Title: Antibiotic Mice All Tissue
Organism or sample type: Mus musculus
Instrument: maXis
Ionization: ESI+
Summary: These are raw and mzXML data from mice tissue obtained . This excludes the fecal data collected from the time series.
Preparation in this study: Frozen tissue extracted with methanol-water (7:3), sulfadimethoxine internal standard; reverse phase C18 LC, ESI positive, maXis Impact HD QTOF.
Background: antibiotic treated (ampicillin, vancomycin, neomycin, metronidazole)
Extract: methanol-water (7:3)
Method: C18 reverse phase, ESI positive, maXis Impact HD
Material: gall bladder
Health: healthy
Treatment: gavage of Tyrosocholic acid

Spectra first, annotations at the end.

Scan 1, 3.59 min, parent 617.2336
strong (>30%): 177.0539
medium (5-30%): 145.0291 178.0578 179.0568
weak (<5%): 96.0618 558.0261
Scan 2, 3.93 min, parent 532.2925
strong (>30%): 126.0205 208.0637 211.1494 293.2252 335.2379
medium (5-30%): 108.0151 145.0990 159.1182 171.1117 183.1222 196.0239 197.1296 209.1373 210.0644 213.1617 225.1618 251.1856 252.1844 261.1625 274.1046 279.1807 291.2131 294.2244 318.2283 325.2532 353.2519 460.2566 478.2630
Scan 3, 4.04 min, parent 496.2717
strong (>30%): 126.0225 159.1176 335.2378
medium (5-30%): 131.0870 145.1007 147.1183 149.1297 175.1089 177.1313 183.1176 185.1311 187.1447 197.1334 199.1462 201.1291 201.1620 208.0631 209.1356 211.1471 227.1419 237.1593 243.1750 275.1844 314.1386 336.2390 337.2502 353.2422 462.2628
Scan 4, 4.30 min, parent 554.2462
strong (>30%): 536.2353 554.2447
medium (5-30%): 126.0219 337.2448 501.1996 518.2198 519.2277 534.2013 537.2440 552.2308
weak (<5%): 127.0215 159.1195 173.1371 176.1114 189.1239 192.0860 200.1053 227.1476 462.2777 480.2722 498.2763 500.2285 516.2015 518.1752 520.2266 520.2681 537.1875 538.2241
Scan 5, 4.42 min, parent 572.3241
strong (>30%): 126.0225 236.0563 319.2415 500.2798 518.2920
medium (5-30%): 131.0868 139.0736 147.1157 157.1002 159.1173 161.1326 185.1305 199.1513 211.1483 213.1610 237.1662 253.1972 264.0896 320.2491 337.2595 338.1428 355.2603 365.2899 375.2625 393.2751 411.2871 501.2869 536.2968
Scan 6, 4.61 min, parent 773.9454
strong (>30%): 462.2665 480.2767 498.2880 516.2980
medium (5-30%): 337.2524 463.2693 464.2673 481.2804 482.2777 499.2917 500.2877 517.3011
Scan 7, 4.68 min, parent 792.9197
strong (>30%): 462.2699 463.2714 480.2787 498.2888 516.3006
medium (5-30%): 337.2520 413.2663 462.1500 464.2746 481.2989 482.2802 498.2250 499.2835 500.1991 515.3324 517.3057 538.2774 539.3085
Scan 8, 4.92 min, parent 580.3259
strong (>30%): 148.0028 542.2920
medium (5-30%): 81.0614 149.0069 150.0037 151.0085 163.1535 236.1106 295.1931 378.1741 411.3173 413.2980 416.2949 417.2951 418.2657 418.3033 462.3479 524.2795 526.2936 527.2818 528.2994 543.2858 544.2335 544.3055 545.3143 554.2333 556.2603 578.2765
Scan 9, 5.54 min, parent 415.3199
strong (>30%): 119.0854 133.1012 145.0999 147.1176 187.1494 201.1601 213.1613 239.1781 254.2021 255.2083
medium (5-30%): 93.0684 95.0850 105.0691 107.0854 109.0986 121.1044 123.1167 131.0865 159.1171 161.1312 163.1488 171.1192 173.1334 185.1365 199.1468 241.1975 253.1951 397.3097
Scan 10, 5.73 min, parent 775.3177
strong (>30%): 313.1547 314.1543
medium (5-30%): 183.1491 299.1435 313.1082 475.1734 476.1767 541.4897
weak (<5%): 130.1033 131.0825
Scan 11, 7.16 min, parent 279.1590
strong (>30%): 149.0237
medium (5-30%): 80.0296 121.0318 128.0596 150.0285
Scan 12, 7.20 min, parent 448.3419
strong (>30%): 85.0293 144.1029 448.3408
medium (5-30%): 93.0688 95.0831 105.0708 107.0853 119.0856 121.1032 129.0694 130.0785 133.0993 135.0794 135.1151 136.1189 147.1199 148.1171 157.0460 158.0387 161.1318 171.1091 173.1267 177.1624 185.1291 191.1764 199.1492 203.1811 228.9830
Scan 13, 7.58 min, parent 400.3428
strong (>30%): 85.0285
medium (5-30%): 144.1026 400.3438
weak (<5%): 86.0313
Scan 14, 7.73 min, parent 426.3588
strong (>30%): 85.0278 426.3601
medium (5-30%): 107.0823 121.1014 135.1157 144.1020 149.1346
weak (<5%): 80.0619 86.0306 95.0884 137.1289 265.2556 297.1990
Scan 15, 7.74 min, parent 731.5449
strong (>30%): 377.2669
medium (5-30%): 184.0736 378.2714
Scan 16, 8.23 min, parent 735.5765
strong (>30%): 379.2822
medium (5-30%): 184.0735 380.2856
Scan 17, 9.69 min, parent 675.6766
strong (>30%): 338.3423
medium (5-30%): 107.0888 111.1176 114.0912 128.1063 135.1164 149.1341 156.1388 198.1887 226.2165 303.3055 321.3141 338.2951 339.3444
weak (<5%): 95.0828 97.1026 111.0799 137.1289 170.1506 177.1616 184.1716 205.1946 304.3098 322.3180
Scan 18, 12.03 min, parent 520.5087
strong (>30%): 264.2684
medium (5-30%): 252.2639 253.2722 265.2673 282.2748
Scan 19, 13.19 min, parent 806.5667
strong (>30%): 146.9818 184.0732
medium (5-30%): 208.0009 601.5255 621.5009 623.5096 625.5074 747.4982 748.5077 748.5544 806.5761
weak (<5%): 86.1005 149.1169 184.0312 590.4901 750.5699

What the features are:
1 (617.2336): C30H37N2O12+; most likely C30H36N2O12 as [M+H]+. No structure assigned.
Peak formulas, by exact mass: 145.0291 C9H5O2+; 177.0539 C10H9O3+
Chance of each structure for C30H36N2O12 [M+H]+: 20% COc1cc(C=CC(=O)NCCCCNC(=O)C=Cc2ccc(OC3OC(C(=O)O)C(O)C(O)C3O)c(OC)c2)ccc1O (in silico); 80% other
2 (532.2925): C26H46NO8S+; most likely C26H45NO8S as [M+H]+. No structure assigned. Estimated probability 0.98.
Peak formulas, by exact mass: 126.0205 C2H8NO3S+; 196.0239 C8H6NO5+; 208.0637 C7H14NO4S+; 209.1373 C9H21O5+; 211.1494 C13H23S+; 213.1617 C16H21+; 225.1618 C17H21+; 251.1856 C12H27O5+; 261.1625 C20H21+; 279.1807 C13H27O6+; 291.2131 C19H31S+; 294.2244 C18H32NS+; 318.2283 C16H32NO5+; 478.2630 C26H40NO5S+ (3 H2O lost)
3 (496.2717): Ion formula C26H42NO6S+; adduct and structure open. Estimated probability 0.95.
Peak formulas, by exact mass: 126.0225 C2H8NO3S+; 145.1007 C11H13+; 159.1176 C12H15+; 177.1313 C9H21OS+; 183.1176 C14H15+; 185.1311 C14H17+; 197.1334 C15H17+; 199.1462 C15H19+; 201.1291 C11H21OS+; 201.1620 C15H21+; 208.0631 C7H14NO4S+; 209.1356 C13H21S+; 211.1471 C16H19+; 227.1419 C16H19O+; 243.1750 C17H23O+; 337.2502 C24H33O+
4 (554.2462): Formula C26H32FN9O2S ([M+H]+), rings plus double bonds: 15. No structure assigned.
Peak formulas, by exact mass: 159.1195 C9H19S+; 176.1114 C8H18NOS+; 189.1239 C6H14FN6+; 462.2777 C26H33FN7+ (N2O2S lost); 480.2722 C25H33FN8O+•; 500.2285 C26H27FN9O+ (H6OS lost); 501.1996 C26H26FN8S+ (2 H2O + NH3 lost); 519.2277 C26H31N8O2S+ (H2FN lost); 536.2353 C26H31FN9OS+ (H2O lost); 537.2440 C26H32FN9OS+•; 554.2447 C26H33FN9O2S+ precursor
5 (572.3241): C29H50NO8S+; most likely C29H49NO8S as [M+H]+. No structure assigned. Class: Steroids and steroid derivatives. Estimated probability 0.93.
Peak formulas, by exact mass: 126.0225 C2H8NO3S+; 147.1157 C11H15+; 157.1002 C12H13+; 159.1173 C12H15+; 161.1326 C12H17+; 199.1513 C12H23S+; 211.1483 C16H19+; 236.0563 C11H10NO5+; 237.1662 C15H25S+; 253.1972 C16H29S+; 264.0896 C10H18NO5S+; 337.2595 C17H37O6+; 338.1428 C17H24NO4S+; 355.2603 C24H35O2+; 365.2899 C19H41O6+; 393.2751 C27H37O2+; 411.2871 C27H39O3+; 500.2798 C29H42NO4S+ (H8O4 lost); 501.2869 C26H45O7S+ (C3H5NO lost); 518.2920 C29H44NO5S+ (3 H2O lost)
6 (773.9454): Not annotated.
7 (792.9197): Unassigned.
8 (580.3259): C29H51NNaO7S+; most likely C29H51NO7S as [M+Na]+. No structure assigned. Estimated probability 0.90.
Peak formulas, by exact mass: 150.0037 C3H4NO6+; 295.1931 C14H31O4S+; 417.2951 C24H42NaO4+
Chance of each structure for C29H51NO7S [M+Na]+: 10% CC(CCCC(C)C1CCC2C3C(O)CC4CC(O)CCC4(C)C3CC(O)C12C)C(=O)NCCS(=O)(=O)O; 5% CC(CCCC(C)C1CCC2C3C(O)CC4CC(O)CC(O)C4(C)C3CCC12C)C(=O)NCCS(=O)(=O)O; 85% other
9 (415.3199): Ion formula C27H43O3+; adduct and structure open. Another ion of the same compound would help confirm this.
Peak formulas, by exact mass: 93.0684 C7H9+; 95.0850 C7H11+; 105.0691 C8H9+; 107.0854 C8H11+; 119.0854 C9H11+; 123.1167 C9H15+; 133.1012 C10H13+; 145.0999 C11H13+; 147.1176 C11H15+; 159.1171 C12H15+; 161.1312 C12H17+; 163.1488 C12H19+; 173.1334 C13H17+; 199.1468 C15H19+; 239.1781 C18H23+; 253.1951 C19H25+; 254.2021 C19H26+•; 255.2083 C19H27+; 397.3097 C27H41O2+ (H2O lost)
10 (775.3177): C40H47N4O12+; most likely C40H46N4O12 as [M+H]+. No structure assigned. Class: Tetrapyrroles and derivatives. Estimated probability 0.95.
Peak formulas, by exact mass: 183.1491 C10H19N2O+; 313.1547 C18H21N2O3+; 476.1767 C20H30NO12+
11 (279.1590): C16H23O4+; most likely C16H22O4 as [M+H]+. No structure assigned. Class: Benzene and substituted derivatives. Estimated probability 0.95.
Peak formulas, by exact mass: 149.0237 C8H5O3+
Chance of each structure for C16H22O4 [M+H]+: 30% Dibutyl phthalate, CCCCOC(=O)c1ccccc1C(=O)OCCCC; 6% Diisobutyl phthalate, CC(C)COC(=O)c1ccccc1C(=O)OCC(C)C; 64% other
12 (448.3419): Ion formula C27H46NO4+; adduct and structure open. Class: Fatty Acyls. Estimated probability 0.99.
Peak formulas, by exact mass: 85.0293 C4H5O2+; 93.0688 C7H9+; 105.0708 C8H9+; 107.0853 C8H11+; 119.0856 C9H11+; 129.0694 C10H9+; 135.0794 C9H11O+; 161.1318 C12H17+; 177.1624 C13H21+; 199.1492 C15H19+; 448.3408 C27H46NO4+ precursor
13 (400.3428): acylcarnitine; CAR 16:0; C23H45NO4; [M+H]+.
Peak formulas, by exact mass: 85.0285 C4H5O2+; 144.1026 C7H14NO2+; 400.3438 C23H46NO4+ precursor
14 (426.3588): Ion formula C25H48NO4+; adduct and structure open. Class: Fatty Acyls. Estimated probability 1.00.
Peak formulas, by exact mass: 85.0278 C4H5O2+; 121.1014 C9H13+; 135.1157 C10H15+; 144.1020 C7H14NO2+; 426.3601 C25H48NO4+ precursor
15 (731.5449): Ion formula C42H76NaO8+; adduct and structure open.
Peak formulas, by exact mass: 184.0736 C9H12O4+•
16 (735.5765): Ion formula C42H80NaO8+; adduct and structure open.
Peak formulas, by exact mass: 184.0735 C9H12O4+•
17 (675.6766): Ion formula C44H87N2O2+; adduct and structure open. Estimated probability 0.99.
Peak formulas, by exact mass: 111.0799 C7H11O+; 111.1176 C8H15+; 114.0912 C6H12NO+; 128.1063 C7H14NO+; 135.1164 C10H15+; 156.1388 C9H18NO+; 205.1946 C15H25+; 226.2165 C14H28NO+; 303.3055 C22H39+; 321.3141 C22H41O+; 338.3423 C22H44NO+
18 (520.5087): Ion formula C34H66NO2+; adduct and structure open. Another ion of the same compound would help confirm this.
Peak formulas, by exact mass: 264.2684 C18H34N+
19 (806.5667): C46H81NO8P+; most likely C46H80NO8P as [M+H]+. No structure assigned. Estimated probability 0.91.
Peak formulas, by exact mass: 149.1169 C7H17O3+; 184.0732 C5H15NO4P+; 747.4982 C43H72O8P+ (C3H9N lost); 806.5761 C46H81NO8P+ precursor
